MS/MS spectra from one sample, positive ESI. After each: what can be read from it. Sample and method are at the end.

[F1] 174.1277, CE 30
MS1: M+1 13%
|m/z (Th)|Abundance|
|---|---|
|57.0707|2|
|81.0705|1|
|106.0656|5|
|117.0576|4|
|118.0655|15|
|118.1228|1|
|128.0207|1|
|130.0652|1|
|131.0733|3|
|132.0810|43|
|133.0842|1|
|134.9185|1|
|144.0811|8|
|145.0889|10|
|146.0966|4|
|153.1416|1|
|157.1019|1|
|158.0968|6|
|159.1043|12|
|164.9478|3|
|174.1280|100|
Putatively 2,2,4-Trimethyl-1,2-dihydroquinoline (C12H15N, [M+H]+): CC1=CC(C)(C)Nc2ccccc21. Belongs to Quinolines and derivatives. Elutes at 14.2 min.
Annotated peaks: 57.0707 C4H9+; 106.0656 C7H8N+; 118.0655 C8H8N+; 130.0652 C9H8N+; 132.0810 C9H10N+; 144.0811 C10H10N+; 145.0889 C10H11N+•; 146.0966 C10H12N+; 157.1019 C12H13+; 158.0968 C11H12N+; 159.1043 C11H13N+•; 174.1280 C12H16N+ (precursor)

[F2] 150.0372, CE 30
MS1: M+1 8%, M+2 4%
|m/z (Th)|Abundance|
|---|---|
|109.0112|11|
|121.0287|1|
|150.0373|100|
Ion formula C8H8NS+; adduct and structure open. Class: Benzothiazoles. Estimated probability 1.00. Elutes at 14.1 min.
Annotated peaks: 109.0112 C6H5S+; 150.0373 C8H8NS+ (precursor)

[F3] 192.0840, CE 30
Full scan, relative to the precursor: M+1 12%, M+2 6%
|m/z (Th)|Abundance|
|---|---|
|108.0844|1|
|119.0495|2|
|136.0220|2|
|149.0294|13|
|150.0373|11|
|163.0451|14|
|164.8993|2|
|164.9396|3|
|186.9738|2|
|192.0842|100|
Ion formula C11H14NS+; adduct and structure open. Estimated probability 0.99. Elutes at 14.1 min.
Annotated peaks: 136.0220 C7H6NS+; 149.0294 C8H7NS+•; 150.0373 C8H8NS+; 163.0451 C9H9NS+•; 192.0842 C11H14NS+ (precursor)

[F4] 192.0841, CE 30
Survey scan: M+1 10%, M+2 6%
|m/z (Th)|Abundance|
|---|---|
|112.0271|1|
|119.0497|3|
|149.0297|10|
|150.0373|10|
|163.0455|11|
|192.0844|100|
Ion formula C11H14NS+; adduct and structure open. Estimated probability 0.99. Elutes at 14.0 min.
Annotated peaks: 149.0297 C8H7NS+•; 150.0373 C8H8NS+; 163.0455 C9H9NS+•; 192.0844 C11H14NS+ (precursor)

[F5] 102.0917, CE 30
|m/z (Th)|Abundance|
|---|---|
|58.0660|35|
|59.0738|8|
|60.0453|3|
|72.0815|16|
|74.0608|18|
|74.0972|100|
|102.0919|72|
Ion formula C5H12NO+; adduct and structure open. Estimated probability 0.94. Elutes at 14.0 min.
Annotated peaks: 58.0660 C3H8N+; 72.0815 C4H10N+; 74.0608 C3H8NO+; 74.0972 C4H12N+; 102.0919 C5H12NO+ (precursor)

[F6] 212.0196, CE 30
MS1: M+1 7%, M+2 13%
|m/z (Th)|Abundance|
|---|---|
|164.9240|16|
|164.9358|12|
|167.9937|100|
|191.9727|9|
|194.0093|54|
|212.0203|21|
Ion C9H10NOS2+, likely [M+H]+ of C9H9NOS2; structure open. Class: Benzothiazoles. Estimated probability 0.96. Elutes at 14.0 min.
Annotated peaks: 167.9937 C7H6NS2+; 194.0093 C9H8NS2+; 212.0203 C9H10NOS2+ (precursor)
Possible structures for C9H9NOS2 [M+H]+ (probability): 0.39 2-(1,3-benzothiazol-2-ylsulfanyl)ethanol, OCCSc1nc2ccccc2s1; 0.15 1-(1,3-benzothiazol-2-ylsulfanyl)ethanol, CC(O)Sc1nc2ccccc2s1; 0.05 3-(1-hydroxyethyl)-1,3-benzothiazole-2-thione, CC(O)n1c(=S)sc2ccccc21; 0.41 something else

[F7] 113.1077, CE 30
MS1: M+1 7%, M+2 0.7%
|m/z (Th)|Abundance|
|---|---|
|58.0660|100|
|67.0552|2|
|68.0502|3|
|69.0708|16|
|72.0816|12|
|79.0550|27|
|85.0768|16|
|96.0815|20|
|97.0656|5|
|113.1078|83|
Ion C6H13N2+, likely [M+H]+ of C6H12N2; structure open. Estimated probability 0.73. Elutes at 14.1 min.
Annotated peaks: 58.0660 C3H8N+; 69.0708 C5H9+; 72.0816 C4H10N+; 85.0768 C4H9N2+; 96.0815 C6H10N+; 113.1078 C6H13N2+ (precursor)

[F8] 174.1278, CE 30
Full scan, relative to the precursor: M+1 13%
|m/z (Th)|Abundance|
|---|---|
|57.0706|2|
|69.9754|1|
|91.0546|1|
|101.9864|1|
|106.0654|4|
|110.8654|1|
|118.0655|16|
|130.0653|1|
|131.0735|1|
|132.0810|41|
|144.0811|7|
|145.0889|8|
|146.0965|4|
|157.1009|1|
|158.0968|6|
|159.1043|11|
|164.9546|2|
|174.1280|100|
Neutral formula C12H15N ([M+H]+); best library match 2,2,4-Trimethyl-1,2-dihydroquinoline, SMILES CC1=CC(C)(C)Nc2ccccc21. Class: Organoheterocyclic compounds / Quinolines and derivatives. Elutes at 14.0 min.
Annotated peaks: 118.0655 C8H8N+; 132.0810 C9H10N+; 144.0811 C10H10N+; 145.0889 C10H11N+•; 158.0968 C11H12N+; 159.1043 C11H13N+•; 174.1280 C12H16N+ (precursor)

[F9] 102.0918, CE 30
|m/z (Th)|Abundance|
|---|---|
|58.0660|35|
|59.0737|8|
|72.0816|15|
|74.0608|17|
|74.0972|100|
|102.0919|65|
Ion formula C5H12NO+; adduct and structure open. Estimated probability 0.94. Elutes at 14.1 min.
Annotated peaks: 58.0660 C3H8N+; 72.0816 C4H10N+; 74.0608 C3H8NO+; 74.0972 C4H12N+; 102.0919 C5H12NO+ (precursor)

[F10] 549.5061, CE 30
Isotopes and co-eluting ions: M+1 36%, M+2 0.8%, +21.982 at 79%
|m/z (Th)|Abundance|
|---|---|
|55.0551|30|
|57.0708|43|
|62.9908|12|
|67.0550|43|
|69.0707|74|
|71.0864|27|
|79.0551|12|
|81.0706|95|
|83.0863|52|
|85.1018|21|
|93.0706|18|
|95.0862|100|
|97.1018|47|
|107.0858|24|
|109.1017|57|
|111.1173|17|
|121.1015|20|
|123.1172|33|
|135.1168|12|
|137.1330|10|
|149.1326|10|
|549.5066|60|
The ion is best explained as C36H69OS+. Elutes at 14.0 min.
Annotated peaks: 55.0551 C4H7+; 57.0708 C4H9+; 62.9908 CH3OS+; 67.0550 C5H7+; 69.0707 C5H9+; 71.0864 C5H11+; 79.0551 C6H7+; 81.0706 C6H9+; 83.0863 C6H11+; 85.1018 C6H13+; 93.0706 C7H9+; 95.0862 C7H11+; 97.1018 C7H13+; 107.0858 C8H11+; 109.1017 C8H13+; 111.1173 C8H15+; 121.1015 C9H13+; 123.1172 C9H15+; 135.1168 C10H15+; 137.1330 C10H17+; 149.1326 C11H17+; 549.5066 C36H69OS+ (precursor)

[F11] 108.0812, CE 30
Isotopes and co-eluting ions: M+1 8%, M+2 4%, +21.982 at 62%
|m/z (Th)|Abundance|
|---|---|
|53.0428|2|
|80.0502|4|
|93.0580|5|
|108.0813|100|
Ion C7H10N+, likely [M+H]+ of C7H9N; structure open. Estimated probability 0.91. Elutes at 14.0 min.
Annotated peaks: 80.0502 C5H6N+; 93.0580 C6H7N+•; 108.0813 C7H10N+ (precursor)
Possible structures for C7H9N [M+H]+ (probability): 0.08 3-ethylpyridine, CCc1cccnc1; 0.08 4-Methylaniline, Cc1ccc(N)cc1; 0.05 2-ethylpyridine, CCc1ccccn1; 0.03 4-ethylpyridine, CCc1ccncc1; 0.76 something else

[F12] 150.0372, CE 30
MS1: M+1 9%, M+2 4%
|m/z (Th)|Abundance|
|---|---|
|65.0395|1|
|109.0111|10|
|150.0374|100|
Ion formula C8H8NS+; adduct and structure open. Class: Benzothiazoles. Estimated probability 1.00. Elutes at 14.0 min.
Annotated peaks: 65.0395 C5H5+; 109.0111 C6H5S+; 150.0374 C8H8NS+ (precursor)

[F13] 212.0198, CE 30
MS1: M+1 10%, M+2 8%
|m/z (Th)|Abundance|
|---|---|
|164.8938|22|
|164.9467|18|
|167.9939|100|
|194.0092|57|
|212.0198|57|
Ion C9H10NOS2+, likely [M+H]+ of C9H9NOS2; structure open. Class: Benzothiazoles. Estimated probability 0.95. Elutes at 14.1 min.
Annotated peaks: 167.9939 C7H6NS2+; 194.0092 C9H8NS2+; 212.0198 C9H10NOS2+ (precursor)
Possible structures for C9H9NOS2 [M+H]+ (probability): 0.28 2-(1,3-benzothiazol-2-ylsulfanyl)ethanol, OCCSc1nc2ccccc2s1; 0.07 1-(1,3-benzothiazol-2-ylsulfanyl)ethanol, CC(O)Sc1nc2ccccc2s1; 0.04 3-(1-hydroxyethyl)-1,3-benzothiazole-2-thione, CC(O)n1c(=S)sc2ccccc21; 0.61 something else

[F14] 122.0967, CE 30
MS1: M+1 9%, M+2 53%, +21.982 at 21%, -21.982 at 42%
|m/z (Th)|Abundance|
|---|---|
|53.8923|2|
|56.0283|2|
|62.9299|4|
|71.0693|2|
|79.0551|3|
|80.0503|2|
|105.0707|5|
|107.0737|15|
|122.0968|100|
Ion C8H12N+, likely [M+H]+ of C8H11N; structure open. Class: Benzene and substituted derivatives. Estimated probability 0.98. Elutes at 14.0 min.
Annotated peaks: 79.0551 C6H7+; 80.0503 C5H6N+; 105.0707 C8H9+; 107.0737 C7H9N+•; 122.0968 C8H12N+ (precursor)
Possible structures for C8H11N [M+H]+ (probability): 0.41 2,5-Xylidine, Cc1ccc(C)c(N)c1; 0.10 2,3-Xylidine, Cc1cccc(N)c1C; 0.09 3,5-Xylidine, Cc1cc(C)cc(N)c1; 0.08 2,4-Dimethylaniline, Cc1ccc(N)c(C)c1; 0.32 something else

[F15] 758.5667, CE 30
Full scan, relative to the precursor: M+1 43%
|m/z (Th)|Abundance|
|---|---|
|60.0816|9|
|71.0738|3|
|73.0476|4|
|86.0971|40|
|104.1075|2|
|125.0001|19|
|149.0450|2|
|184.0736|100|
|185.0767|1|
PC 34:2, C42H80NO8P, [M+H]+; phosphatidylcholine by its class-specific fragments. Elutes at 14.1 min.
Annotated peaks: 60.0816 C3H10N+; 86.0971 C5H12N+; 125.0001 C2H6O4P+; 184.0736 C5H15NO4P+

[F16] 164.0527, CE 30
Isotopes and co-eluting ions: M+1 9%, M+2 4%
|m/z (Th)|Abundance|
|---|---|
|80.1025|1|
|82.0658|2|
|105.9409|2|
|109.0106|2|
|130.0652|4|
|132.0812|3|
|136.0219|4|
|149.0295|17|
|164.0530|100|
Ion C9H10NS+, likely [M+H]+ of C9H9NS; structure open. Estimated probability 0.87. Elutes at 14.1 min.
Annotated peaks: 82.0658 C5H8N+; 109.0106 C6H5S+; 130.0652 C9H8N+; 132.0812 C9H10N+; 136.0219 C7H6NS+; 149.0295 C8H7NS+•; 164.0530 C9H10NS+ (precursor)
Possible structures for C9H9NS [M+H]+ (probability): 0.21 2-ethyl-1,3-benzothiazole, CCc1nc2ccccc2s1; 0.79 something else

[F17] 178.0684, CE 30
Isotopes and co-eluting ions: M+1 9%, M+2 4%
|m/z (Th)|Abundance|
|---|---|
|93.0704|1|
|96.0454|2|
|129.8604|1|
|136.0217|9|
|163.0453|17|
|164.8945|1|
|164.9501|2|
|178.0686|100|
Ion formula C10H12NS+; adduct and structure open. Estimated probability 0.99. Elutes at 14.1 min.
Annotated peaks: 93.0704 C7H9+; 136.0217 C7H6NS+; 163.0453 C9H9NS+•; 178.0686 C10H12NS+ (precursor)

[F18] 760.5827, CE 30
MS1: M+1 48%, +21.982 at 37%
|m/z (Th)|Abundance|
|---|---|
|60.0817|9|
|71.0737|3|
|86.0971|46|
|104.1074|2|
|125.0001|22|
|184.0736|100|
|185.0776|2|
phosphatidylcholine; PC 34:1; C42H82NO8P; [M+H]+. Only the total of carbons and double bonds is known. Elutes at 14.0 min.
Annotated peaks: 60.0817 C3H10N+; 86.0971 C5H12N+; 125.0001 C2H6O4P+; 184.0736 C5H15NO4P+

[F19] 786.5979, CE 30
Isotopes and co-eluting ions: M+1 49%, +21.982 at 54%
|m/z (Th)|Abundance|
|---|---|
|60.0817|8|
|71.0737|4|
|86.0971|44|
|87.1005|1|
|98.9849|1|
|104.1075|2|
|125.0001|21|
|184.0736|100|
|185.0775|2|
PC 36:2, C44H84NO8P, [M+H]+; phosphatidylcholine by its class-specific fragments. Sum composition; the individual chains are not resolved. Elutes at 14.1 min.
Annotated peaks: 60.0817 C3H10N+; 86.0971 C5H12N+; 125.0001 C2H6O4P+; 184.0736 C5H15NO4P+

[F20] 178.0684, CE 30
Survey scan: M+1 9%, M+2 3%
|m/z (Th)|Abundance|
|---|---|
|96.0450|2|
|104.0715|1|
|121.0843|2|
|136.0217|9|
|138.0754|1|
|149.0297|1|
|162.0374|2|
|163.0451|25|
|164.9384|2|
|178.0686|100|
Ion C10H12NS+, likely [M+H]+ of C10H11NS; structure open. Estimated probability 0.96. Elutes at 14.0 min.
Annotated peaks: 136.0217 C7H6NS+; 162.0374 C9H8NS+; 163.0451 C9H9NS+•; 178.0686 C10H12NS+ (precursor)
Possible structures for C10H11NS [M+H]+ (probability): 0.07 2-propan-2-yl-1,3-benzothiazole, CC(C)c1nc2ccccc2s1; 0.04 2-propan-2-ylthieno[2,3-b]pyridine, CC(C)c1cc2cccnc2s1; 0.89 something else

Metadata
Organism: Homo sapiens
Mass spectrometer: Thermo Q Exactive Orbitrap
Sample metadata: time: 24 h; treatment: normoxia (control); strain: 5637 bladder cancer cell line; material: cultured cells; method: positive mode, reversed phase; chromatography: Reversed phase; Acquity UPLC HSS T3 (150 x 2.1mm,1.8um)
Dataset: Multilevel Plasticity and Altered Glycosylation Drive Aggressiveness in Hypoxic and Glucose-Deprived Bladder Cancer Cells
